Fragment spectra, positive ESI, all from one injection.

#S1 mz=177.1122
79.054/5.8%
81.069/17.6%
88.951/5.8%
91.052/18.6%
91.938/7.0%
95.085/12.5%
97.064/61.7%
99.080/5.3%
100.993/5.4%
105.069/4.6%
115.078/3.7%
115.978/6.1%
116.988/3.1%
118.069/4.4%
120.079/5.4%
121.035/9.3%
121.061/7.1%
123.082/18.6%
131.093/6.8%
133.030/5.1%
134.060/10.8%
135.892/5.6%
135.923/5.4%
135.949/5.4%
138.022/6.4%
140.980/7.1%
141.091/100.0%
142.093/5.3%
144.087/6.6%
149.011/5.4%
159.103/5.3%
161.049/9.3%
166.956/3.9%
The ion is C8H17O4+. Possibly formed in the source. (p = 0.99). Observed at 2.6 min.
Peaks:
  m/z 79.054 C6H7+
  m/z 81.069 C6H9+
  m/z 95.085 C7H11+
  m/z 97.064 C6H9O+
  m/z 99.080 C6H11O+
  m/z 105.069 C8H9+
  m/z 141.091 C8H13O2+

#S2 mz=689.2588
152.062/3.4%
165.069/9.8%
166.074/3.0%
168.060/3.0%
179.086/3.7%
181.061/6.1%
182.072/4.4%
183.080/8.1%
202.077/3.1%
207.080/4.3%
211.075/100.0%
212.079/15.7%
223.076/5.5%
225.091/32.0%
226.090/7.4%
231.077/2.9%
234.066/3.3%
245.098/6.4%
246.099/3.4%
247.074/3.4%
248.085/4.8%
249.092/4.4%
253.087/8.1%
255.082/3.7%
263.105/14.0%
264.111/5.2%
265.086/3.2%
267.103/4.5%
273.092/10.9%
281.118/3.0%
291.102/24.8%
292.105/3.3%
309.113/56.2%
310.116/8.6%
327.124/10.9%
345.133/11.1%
The ion is C38H41O12+. (p = 0.95). Observed at 2.9 min.
Chance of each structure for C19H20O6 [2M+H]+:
  0.27 carpinontriol B, O=C1CCc2ccc(O)c(c2)-c2cc(ccc2O)CC(O)C(O)C1O
  0.15 Carpinontriol A, O=C1CC(O)C(O)Cc2ccc(O)c(c2)-c2cc(ccc2O)CC1O
  0.04 O=C1CC(O)Cc2ccc(O)c(c2)-c2cc(ccc2O)CC(O)C1O
  0.54 something else
Peaks:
  m/z 165.069 C13H9+
  m/z 183.080 C13H11O+
  m/z 207.080 C15H11O+
  m/z 211.075 C14H11O2+
  m/z 225.091 C15H13O2+
  m/z 263.105 C18H15O2+
  m/z 291.102 C19H15O3+
  m/z 309.113 C19H17O4+
  m/z 345.133 C19H21O6+

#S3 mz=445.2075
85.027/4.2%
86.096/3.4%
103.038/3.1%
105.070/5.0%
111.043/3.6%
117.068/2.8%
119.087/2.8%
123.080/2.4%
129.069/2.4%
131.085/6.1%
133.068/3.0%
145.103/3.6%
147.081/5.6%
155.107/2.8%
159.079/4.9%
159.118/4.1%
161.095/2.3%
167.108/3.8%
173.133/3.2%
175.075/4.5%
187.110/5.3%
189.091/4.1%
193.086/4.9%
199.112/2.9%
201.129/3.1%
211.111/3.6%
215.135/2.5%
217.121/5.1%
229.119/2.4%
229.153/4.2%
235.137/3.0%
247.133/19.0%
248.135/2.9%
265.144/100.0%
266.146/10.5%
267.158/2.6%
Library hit: CC(C=CC1(O)C2(C)COC1(C)CC(OC1OC(CO)C(O)C(O)C1O)C2)=CC(=O)O; C21H32O10; [M+H]+. Isomers are not excluded. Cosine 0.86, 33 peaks. Observed at 2.8 min.
Peaks:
  m/z 105.070 C8H9+
  m/z 111.043 C6H7O2+
  m/z 123.080 C8H11O+
  m/z 129.069 C10H9+
  m/z 131.085 C10H11+
  m/z 147.081 C10H11O+
  m/z 173.133 C13H17+
  m/z 175.075 C11H11O2+
  m/z 189.091 C12H13O2+
  m/z 193.086 C11H13O3+
  m/z 211.111 C15H15O+
  m/z 217.121 C14H17O2+
  m/z 247.133 C15H19O3+

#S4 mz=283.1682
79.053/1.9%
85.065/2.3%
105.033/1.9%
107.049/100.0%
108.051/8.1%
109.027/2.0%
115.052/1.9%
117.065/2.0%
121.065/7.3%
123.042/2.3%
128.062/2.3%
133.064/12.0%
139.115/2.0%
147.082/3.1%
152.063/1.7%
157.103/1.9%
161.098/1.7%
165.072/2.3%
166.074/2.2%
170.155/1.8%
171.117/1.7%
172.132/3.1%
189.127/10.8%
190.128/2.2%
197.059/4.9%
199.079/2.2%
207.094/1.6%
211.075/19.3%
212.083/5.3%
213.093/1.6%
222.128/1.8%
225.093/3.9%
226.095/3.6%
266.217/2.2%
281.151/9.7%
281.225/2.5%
The ion is C19H23O2+. (p = 1.00). Observed at 3.1 min.
Chance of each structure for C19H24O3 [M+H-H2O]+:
  0.10 Centrolobol, Oc1ccc(CCCCC(O)CCc2ccc(O)cc2)cc1
  0.90 something else
Peaks:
  m/z 107.049 C7H7O+
  m/z 121.065 C8H9O+
  m/z 133.064 C9H9O+
  m/z 189.127 C13H17O+
  m/z 197.059 C13H9O2+
  m/z 211.075 C14H11O2+

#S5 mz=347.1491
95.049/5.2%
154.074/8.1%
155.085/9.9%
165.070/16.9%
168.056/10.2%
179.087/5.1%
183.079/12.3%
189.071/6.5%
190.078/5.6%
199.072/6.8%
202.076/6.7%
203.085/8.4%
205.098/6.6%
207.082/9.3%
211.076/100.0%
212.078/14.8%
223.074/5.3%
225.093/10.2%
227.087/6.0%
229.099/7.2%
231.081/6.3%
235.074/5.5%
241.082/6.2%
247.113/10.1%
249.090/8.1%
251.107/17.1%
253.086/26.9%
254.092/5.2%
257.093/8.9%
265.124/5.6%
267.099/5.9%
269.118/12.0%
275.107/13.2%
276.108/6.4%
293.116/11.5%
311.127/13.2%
Ion C19H23O6+, likely [M+H]+ of C19H22O6; structure open. (p = 0.93). Observed at 2.8 min.
Chance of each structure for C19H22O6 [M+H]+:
  0.35 Oc1ccc2cc1-c1cc(ccc1O)CC(O)C(O)CC(O)C(O)C2
  0.11 Oc1ccc2cc1-c1cc(ccc1O)CC(O)C(O)C(O)CC(O)C2
  0.54 something else
Peaks:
  m/z 95.049 C6H7O+
  m/z 155.085 C12H11+
  m/z 165.070 C13H9+
  m/z 168.056 C12H8O+•
  m/z 183.079 C13H11O+
  m/z 203.085 C16H11+
  m/z 211.076 C14H11O2+
  m/z 231.081 C17H11O+
  m/z 235.074 C16H11O2+
  m/z 249.090 C17H13O2+
  m/z 251.107 C17H15O2+
  m/z 253.086 C16H13O3+
  m/z 275.107 C19H15O2+
  m/z 293.116 C19H17O3+
  m/z 311.127 C19H19O4+

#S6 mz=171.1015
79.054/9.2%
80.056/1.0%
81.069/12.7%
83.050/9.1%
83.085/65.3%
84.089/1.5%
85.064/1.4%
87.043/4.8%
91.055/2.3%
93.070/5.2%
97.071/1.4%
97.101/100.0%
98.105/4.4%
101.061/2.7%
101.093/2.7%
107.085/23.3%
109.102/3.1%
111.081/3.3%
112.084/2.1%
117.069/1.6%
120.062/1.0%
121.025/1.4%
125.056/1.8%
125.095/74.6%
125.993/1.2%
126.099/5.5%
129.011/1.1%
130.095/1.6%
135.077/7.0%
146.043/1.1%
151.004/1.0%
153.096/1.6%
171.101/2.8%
The ion is C9H15O3+. (p = 1.00). Observed at 3.0 min.
Peaks:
  m/z 79.054 C6H7+
  m/z 81.069 C6H9+
  m/z 83.050 C5H7O+
  m/z 83.085 C6H11+
  m/z 93.070 C7H9+
  m/z 97.101 C7H13+
  m/z 107.085 C8H11+
  m/z 125.095 C8H13O+
  m/z 171.101 C9H15O3+ precursor

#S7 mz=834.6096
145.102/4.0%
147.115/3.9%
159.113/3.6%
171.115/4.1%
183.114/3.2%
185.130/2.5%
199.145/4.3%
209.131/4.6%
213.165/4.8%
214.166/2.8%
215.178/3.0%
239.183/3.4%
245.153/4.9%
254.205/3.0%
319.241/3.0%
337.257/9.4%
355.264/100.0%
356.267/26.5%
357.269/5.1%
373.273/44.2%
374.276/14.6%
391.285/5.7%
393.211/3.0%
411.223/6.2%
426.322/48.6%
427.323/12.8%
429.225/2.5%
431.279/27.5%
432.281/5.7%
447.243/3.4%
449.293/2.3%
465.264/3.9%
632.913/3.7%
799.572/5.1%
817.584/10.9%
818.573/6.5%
The ion is C48H84NO10+. (p = 0.97). Observed at 4.0 min.
Peaks:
  m/z 209.131 C16H17+
  m/z 245.153 C16H21O2+
  m/z 337.257 C17H37O6+
  m/z 355.264 C24H35O2+
  m/z 373.273 C24H37O3+
  m/z 391.285 C24H39O4+
  m/z 411.223 C18H35O10+
  m/z 426.322 C24H44NO5+
  m/z 431.279 C26H39O5+
  m/z 799.572 C48H79O9+
  m/z 817.584 C48H81O10+
  m/z 818.573 C47H80NO10+

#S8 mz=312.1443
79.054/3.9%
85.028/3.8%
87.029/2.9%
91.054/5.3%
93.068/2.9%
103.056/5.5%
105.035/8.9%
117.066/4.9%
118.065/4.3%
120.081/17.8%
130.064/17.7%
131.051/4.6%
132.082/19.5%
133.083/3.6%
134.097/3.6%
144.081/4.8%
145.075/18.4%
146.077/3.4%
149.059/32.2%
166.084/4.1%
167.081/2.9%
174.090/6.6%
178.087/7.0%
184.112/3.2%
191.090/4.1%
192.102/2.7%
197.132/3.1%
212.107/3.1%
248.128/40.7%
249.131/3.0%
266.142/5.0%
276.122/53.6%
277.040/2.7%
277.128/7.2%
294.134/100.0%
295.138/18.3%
Ion C15H22NO6+, likely [M+H]+ of C15H21NO6; structure open. (p = 0.97). Observed at 2.6 min.
Chance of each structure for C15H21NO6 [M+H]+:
  0.13 CC1OC(O)(CNC(Cc2ccccc2)C(=O)O)C(O)C1O (in silico)
  0.87 something else
Peaks:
  m/z 91.054 C7H7+
  m/z 118.065 C8H8N+
  m/z 120.081 C8H10N+
  m/z 130.064 C9H8N+
  m/z 144.081 C10H10N+
  m/z 149.059 C9H9O2+
  m/z 178.087 C10H12NO2+
  m/z 191.090 C8H15O5+
  m/z 248.128 C14H18NO3+
  m/z 276.122 C15H18NO4+
  m/z 294.134 C15H20NO5+

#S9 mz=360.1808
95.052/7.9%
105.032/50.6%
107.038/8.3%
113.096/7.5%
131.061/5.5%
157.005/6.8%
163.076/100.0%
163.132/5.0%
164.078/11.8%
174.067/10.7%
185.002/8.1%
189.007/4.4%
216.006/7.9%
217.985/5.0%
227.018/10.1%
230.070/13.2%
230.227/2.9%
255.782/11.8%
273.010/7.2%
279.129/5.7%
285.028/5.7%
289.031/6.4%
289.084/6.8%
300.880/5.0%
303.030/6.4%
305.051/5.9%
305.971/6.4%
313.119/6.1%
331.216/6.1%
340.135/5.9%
The ion is C20H26NO5+. (p = 0.96). Observed at 0.9 min.
Peaks:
  m/z 113.096 C7H13O+
  m/z 163.076 C10H11O2+
  m/z 163.132 C8H19O3+
  m/z 174.067 C11H10O2+•

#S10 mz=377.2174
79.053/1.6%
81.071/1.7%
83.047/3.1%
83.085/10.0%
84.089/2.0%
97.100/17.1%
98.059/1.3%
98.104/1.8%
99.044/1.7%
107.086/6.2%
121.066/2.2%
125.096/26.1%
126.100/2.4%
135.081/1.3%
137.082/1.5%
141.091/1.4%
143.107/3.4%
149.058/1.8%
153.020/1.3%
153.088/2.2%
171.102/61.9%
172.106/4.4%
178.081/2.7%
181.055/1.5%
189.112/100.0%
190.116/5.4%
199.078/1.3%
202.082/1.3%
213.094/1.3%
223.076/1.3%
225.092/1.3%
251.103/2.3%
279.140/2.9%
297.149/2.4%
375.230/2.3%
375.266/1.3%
The ion is C18H33O8+. (p = 1.00). Observed at 3.0 min.
Peaks:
  m/z 83.085 C6H11+
  m/z 107.086 C8H11+
  m/z 125.096 C8H13O+
  m/z 171.102 C9H15O3+
  m/z 189.112 C9H17O4+

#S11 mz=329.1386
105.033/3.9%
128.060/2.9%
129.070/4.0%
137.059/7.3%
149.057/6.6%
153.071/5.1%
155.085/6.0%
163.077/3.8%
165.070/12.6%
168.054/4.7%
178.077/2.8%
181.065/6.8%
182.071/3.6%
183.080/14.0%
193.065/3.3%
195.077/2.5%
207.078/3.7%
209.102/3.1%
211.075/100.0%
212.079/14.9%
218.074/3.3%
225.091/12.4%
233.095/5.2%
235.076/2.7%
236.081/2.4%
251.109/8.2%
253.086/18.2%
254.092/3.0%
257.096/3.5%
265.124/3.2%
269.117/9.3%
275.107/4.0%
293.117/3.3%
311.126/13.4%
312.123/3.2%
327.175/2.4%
Ion C19H21O5+, likely [M+H]+ of C19H20O5; structure open. (p = 0.92). Observed at 3.1 min.
Chance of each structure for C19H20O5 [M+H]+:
  0.34 O=C1CCc2ccc(O)c(c2)-c2cc(ccc2O)CC(O)C(O)C1
  0.05 Casuarinondiol, O=C1CCC(O)Cc2ccc(O)c(c2)-c2cc(ccc2O)CC1O
  0.61 something else
Peaks:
  m/z 137.059 C8H9O2+
  m/z 155.085 C12H11+
  m/z 165.070 C13H9+
  m/z 181.065 C13H9O+
  m/z 183.080 C13H11O+
  m/z 211.075 C14H11O2+
  m/z 225.091 C15H13O2+
  m/z 233.095 C17H13O+
  m/z 253.086 C16H13O3+
  m/z 269.117 C17H17O3+
  m/z 311.126 C19H19O4+

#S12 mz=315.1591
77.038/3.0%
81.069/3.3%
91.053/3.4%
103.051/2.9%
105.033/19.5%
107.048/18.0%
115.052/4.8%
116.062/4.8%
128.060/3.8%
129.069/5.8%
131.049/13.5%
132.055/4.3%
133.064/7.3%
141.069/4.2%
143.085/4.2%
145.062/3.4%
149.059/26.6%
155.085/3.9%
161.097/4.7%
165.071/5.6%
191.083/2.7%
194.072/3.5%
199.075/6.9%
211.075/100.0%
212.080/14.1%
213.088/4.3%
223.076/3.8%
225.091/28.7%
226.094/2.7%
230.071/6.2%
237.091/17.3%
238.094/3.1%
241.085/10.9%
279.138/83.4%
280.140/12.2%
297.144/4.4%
The ion is C19H23O4+. (p = 1.00). Observed at 3.1 min.
Peaks:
  m/z 105.033 C7H5O+
  m/z 107.048 C7H7O+
  m/z 129.069 C10H9+
  m/z 131.049 C9H7O+
  m/z 133.064 C9H9O+
  m/z 141.069 C11H9+
  m/z 143.085 C11H11+
  m/z 149.059 C9H9O2+
  m/z 161.097 C11H13O+
  m/z 199.075 C13H11O2+
  m/z 211.075 C14H11O2+
  m/z 225.091 C15H13O2+
  m/z 237.091 C16H13O2+
  m/z 241.085 C15H13O3+
  m/z 279.138 C19H19O2+

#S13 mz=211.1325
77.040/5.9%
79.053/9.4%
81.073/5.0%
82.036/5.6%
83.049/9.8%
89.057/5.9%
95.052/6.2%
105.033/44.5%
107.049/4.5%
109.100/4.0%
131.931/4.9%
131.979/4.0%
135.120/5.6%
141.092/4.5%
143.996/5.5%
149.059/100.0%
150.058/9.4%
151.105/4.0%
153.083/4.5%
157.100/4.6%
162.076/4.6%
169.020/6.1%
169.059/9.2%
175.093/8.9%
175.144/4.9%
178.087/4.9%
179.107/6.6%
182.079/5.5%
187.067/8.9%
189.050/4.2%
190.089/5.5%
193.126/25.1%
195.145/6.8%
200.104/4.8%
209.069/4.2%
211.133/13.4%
The ion is C12H19O3+. (p = 0.97). Observed at 3.7 min.
Peaks:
  m/z 83.049 C5H7O+
  m/z 105.033 C7H5O+
  m/z 107.049 C7H7O+
  m/z 141.092 C8H13O2+
  m/z 149.059 C9H9O2+
  m/z 179.107 C11H15O2+
  m/z 211.133 C12H19O3+ precursor

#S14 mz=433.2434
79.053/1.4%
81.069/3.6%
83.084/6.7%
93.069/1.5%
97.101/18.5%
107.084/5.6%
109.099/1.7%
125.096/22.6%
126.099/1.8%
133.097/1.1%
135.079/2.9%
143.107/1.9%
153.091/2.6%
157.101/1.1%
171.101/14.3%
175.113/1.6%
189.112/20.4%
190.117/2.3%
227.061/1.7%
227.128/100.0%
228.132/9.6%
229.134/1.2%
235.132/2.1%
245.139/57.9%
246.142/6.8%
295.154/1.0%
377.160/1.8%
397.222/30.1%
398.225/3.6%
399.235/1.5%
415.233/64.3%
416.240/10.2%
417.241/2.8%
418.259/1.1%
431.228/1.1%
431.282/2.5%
Ion formula probably C21H37O9+. Observed at 3.7 min.
Peaks:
  m/z 97.101 C7H13+
  m/z 107.084 C8H11+
  m/z 125.096 C8H13O+
  m/z 171.101 C9H15O3+
  m/z 189.112 C9H17O4+
  m/z 227.128 C12H19O4+
  m/z 397.222 C21H33O7+
  m/z 415.233 C21H35O8+
  m/z 416.240 C21H36O8+•

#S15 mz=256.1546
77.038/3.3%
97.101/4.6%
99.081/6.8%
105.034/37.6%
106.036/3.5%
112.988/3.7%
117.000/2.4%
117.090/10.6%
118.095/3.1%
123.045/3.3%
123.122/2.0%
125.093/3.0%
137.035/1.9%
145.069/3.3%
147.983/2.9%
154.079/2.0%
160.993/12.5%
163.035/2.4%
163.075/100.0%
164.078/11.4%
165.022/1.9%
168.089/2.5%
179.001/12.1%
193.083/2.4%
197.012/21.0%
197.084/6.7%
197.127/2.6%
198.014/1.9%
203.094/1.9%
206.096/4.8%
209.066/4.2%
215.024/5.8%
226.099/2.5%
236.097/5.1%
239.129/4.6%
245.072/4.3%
Ion C13H22NO4+, likely [M+NH4]+ of C13H18O4; structure open. (p = 0.97). Observed at 3.6 min.
Chance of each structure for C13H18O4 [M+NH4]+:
  0.28 1-(2-hydroxypropoxy)propan-2-yl benzoate, CC(O)COCC(C)OC(=O)c1ccccc1
  0.09 1-(1-hydroxypropan-2-yloxy)propan-2-yl benzoate, CC(CO)OCC(C)OC(=O)c1ccccc1
  0.07 2-(2-hydroxypropoxy)propyl benzoate, CC(O)COC(C)COC(=O)c1ccccc1
  0.03 2-(1-hydroxypropan-2-yloxy)propyl benzoate, CC(CO)OC(C)COC(=O)c1ccccc1
  0.53 something else
Peaks:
  m/z 97.101 C7H13+
  m/z 99.081 C6H11O+
  m/z 105.034 C7H5O+
  m/z 117.090 C6H13O2+
  m/z 163.075 C10H11O2+

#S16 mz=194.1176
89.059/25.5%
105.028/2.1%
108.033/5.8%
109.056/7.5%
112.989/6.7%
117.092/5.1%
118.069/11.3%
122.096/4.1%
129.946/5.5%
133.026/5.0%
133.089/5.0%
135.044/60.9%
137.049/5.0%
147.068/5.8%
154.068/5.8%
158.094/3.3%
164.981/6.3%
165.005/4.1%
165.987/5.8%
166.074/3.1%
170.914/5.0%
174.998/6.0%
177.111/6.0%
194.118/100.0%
The ion is C11H16NO2+. (p = 0.97). Observed at 2.5 min.
Peaks:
  m/z 117.092 C6H13O2+
  m/z 122.096 C8H12N+
  m/z 135.044 C8H7O2+
  m/z 194.118 C11H16NO2+ precursor

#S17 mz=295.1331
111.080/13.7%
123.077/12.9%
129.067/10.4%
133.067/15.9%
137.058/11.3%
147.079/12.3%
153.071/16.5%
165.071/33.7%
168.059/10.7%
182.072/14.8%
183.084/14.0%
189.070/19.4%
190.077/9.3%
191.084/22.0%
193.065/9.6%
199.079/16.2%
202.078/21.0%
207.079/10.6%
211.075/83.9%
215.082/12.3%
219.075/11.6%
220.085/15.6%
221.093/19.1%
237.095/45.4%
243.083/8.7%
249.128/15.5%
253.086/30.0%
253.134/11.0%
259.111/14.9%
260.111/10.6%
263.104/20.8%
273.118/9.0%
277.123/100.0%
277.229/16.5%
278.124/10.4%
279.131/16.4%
The ion is C19H19O3+. (p = 0.95). Observed at 3.3 min.
Chance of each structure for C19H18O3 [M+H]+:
  0.19 O=C1C=CCCc2ccc(O)c(c2)-c2cc(ccc2O)CC1
  0.81 something else
Peaks:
  m/z 111.080 C7H11O+
  m/z 182.072 C13H10O+•
  m/z 189.070 C15H9+
  m/z 191.084 C15H11+
  m/z 193.065 C14H9O+
  m/z 202.078 C16H10+•
  m/z 207.079 C15H11O+
  m/z 211.075 C14H11O2+
  m/z 249.128 C18H17O+
  m/z 253.086 C16H13O3+
  m/z 259.111 C19H15O+
  m/z 277.123 C19H17O2+

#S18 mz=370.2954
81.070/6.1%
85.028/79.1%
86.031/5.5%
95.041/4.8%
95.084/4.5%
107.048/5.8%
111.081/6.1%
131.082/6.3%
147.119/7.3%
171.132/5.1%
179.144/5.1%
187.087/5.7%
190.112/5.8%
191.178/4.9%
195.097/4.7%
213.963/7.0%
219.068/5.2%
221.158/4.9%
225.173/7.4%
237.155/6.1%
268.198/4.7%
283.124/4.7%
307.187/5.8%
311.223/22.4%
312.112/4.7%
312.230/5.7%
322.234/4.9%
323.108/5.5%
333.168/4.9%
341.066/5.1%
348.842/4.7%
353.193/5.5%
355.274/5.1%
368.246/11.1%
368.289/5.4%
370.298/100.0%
acylcarnitine; CAR 14:1; C21H39NO4; [M+H]+. Observed at 4.4 min.
Peaks:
  m/z 81.070 C6H9+
  m/z 85.028 C4H5O2+
  m/z 107.048 C7H7O+
  m/z 111.081 C7H11O+
  m/z 370.298 C21H40NO4+ precursor

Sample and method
Organism: Homo sapiens
MS platform: maXis
Preparation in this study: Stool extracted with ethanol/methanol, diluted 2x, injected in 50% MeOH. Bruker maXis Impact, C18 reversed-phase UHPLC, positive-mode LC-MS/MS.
Extract: 90% EtOH
Clinical group: vaginal birth
Material: stool
Treatment: antibiotic use within <1 month
Dataset: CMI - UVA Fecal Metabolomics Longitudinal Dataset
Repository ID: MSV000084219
